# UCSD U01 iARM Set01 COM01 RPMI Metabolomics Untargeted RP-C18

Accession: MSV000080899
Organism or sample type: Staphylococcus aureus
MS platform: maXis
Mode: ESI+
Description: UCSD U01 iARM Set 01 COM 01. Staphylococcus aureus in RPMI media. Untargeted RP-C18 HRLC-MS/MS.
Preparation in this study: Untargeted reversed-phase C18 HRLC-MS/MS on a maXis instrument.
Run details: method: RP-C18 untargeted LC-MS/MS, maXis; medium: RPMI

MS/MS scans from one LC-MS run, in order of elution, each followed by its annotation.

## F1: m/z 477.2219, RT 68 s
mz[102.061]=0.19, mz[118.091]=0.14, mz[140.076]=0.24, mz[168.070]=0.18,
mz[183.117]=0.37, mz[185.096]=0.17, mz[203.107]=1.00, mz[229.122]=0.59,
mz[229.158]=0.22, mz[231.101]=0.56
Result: Ion C19H33N4O10+, likely [M+H]+ of C19H32N4O10; structure open. (p = 0.95).
Candidates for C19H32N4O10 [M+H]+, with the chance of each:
CC(C)C(NC(=O)C(CCC(=O)O)NC(=O)C(CCC(=O)O)NC(=O)C(N)C(C)O)C(=O)O (in silico) (14%)
something else (86%)
Peak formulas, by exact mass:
m/z 231.101 C14H15O3+
m/z 229.158 C16H21O+
m/z 229.122 C15H17O2+
m/z 203.107 C13H15O2+
m/z 185.096 C13H13O+
m/z 183.117 C14H15+

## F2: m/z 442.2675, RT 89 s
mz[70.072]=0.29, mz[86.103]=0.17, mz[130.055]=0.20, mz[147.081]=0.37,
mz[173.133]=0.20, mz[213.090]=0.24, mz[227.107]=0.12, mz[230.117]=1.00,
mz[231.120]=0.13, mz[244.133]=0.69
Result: Ion C20H36N5O6+, likely [M+H]+ of C20H35N5O6; structure open. (p = 0.91).
Candidates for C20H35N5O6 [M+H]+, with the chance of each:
CCC(C)C(N)C(=O)NC(C(=O)N1CCCC1C(=O)NC(CC(N)=O)C(=O)O)C(C)C (in silico) (8%)
CC(C)CC(N)C(=O)NC(C(=O)N1CCCC1C(=O)NC(CC(N)=O)C(=O)O)C(C)C (in silico) (4%)
something else (88%)
Peak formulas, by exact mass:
m/z 230.117 C14H16NO2+
m/z 227.107 C15H15O2+
m/z 213.090 C14H13O2+
m/z 173.133 C13H17+
m/z 147.081 C10H11O+

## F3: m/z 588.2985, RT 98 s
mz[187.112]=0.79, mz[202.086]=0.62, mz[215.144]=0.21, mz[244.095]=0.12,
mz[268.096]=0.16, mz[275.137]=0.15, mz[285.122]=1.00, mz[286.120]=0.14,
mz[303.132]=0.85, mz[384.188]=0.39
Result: Ion C24H42N7O10+, likely [M+H]+ of C24H41N7O10; structure open. (p = 0.93).
Peak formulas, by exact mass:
m/z 215.144 C15H19O+
m/z 187.112 C13H15O+

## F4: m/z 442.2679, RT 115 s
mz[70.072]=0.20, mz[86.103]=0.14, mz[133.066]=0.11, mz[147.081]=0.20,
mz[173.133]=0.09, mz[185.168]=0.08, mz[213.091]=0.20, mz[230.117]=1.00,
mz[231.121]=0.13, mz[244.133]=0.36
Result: Ion C20H36N5O6+, likely [M+H]+ of C20H35N5O6; structure open. (p = 0.94).
Candidates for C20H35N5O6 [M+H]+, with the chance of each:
CCC(C)C(N)C(=O)NC(C(=O)N1CCCC1C(=O)NC(CC(N)=O)C(=O)O)C(C)C (in silico) (8%)
CC(C)CC(N)C(=O)NC(C(=O)N1CCCC1C(=O)NC(CC(N)=O)C(=O)O)C(C)C (in silico) (4%)
something else (88%)
Peak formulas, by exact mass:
m/z 230.117 C14H16NO2+
m/z 213.091 C14H13O2+
m/z 173.133 C13H17+
m/z 147.081 C10H11O+
m/z 133.066 C9H9O+

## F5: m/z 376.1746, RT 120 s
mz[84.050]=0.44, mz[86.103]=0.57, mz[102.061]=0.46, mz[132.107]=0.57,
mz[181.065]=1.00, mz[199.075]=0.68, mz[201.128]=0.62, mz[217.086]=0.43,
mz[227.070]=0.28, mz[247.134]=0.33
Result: No annotation.

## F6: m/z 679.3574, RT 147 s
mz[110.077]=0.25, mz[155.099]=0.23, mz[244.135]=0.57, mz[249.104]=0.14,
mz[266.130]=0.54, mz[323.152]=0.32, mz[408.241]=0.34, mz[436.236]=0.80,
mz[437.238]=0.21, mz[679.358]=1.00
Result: Ion C29H47N10O9+, likely [M+H]+ of C29H46N10O9; structure open. (p = 0.96).
Candidates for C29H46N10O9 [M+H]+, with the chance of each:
CC(C)CC(NC(=O)CNC(=O)C(CCC(N)=O)NC(=O)C(N)Cc1cnc[nH]1)C(=O)N1CCCC1C(=O)NC(CCC(N)=O)C(=O)O (46%)
CCC(C)C(NC(=O)CNC(=O)C(CCC(N)=O)NC(=O)C(N)Cc1cnc[nH]1)C(=O)N1CCCC1C(=O)NC(CCC(N)=O)C(=O)O (in silico) (5%)
something else (49%)

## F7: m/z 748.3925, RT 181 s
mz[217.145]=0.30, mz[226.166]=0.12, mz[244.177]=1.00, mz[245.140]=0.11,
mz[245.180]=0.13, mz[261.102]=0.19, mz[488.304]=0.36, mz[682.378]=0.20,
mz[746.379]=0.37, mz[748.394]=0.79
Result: Level 4: C39H48F3N9O3 | [M+H]+.

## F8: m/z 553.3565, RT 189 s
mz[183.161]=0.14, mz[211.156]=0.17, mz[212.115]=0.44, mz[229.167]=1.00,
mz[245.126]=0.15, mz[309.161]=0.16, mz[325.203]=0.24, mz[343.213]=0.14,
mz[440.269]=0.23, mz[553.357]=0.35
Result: Precursor ion composition C24H45N10O5+; no structure assigned.
Peak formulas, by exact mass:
m/z 553.357 C24H45N10O5+ (precursor)
m/z 440.269 C18H34N9O4+
m/z 309.161 C8H21N8O5+
m/z 229.167 C10H21N4O2+
m/z 212.115 C8H14N5O2+
m/z 211.156 C10H19N4O+
m/z 183.161 C9H19N4+

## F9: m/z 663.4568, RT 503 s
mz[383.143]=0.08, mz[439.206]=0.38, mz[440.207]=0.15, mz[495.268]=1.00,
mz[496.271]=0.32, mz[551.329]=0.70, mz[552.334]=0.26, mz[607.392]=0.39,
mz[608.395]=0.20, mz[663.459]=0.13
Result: [M+H]+ of Tris(2,4-di-tert-butylphenyl)phosphate (C42H63O4P); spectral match. c1(C(C)(C)C)ccc(OP(=O)(Oc2ccc(C(C)(C)C)cc2C(C)(C)C)Oc2ccc(C(C)(C)C)cc2C(C)(C)C)c(C(C)(C)C)c1.
Peak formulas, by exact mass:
m/z 607.392 C38H56O4P+ (C4H8 lost)
m/z 551.329 C34H48O4P+
m/z 495.268 C30H40O4P+
m/z 439.206 C26H32O4P+
m/z 383.143 C22H24O4P+
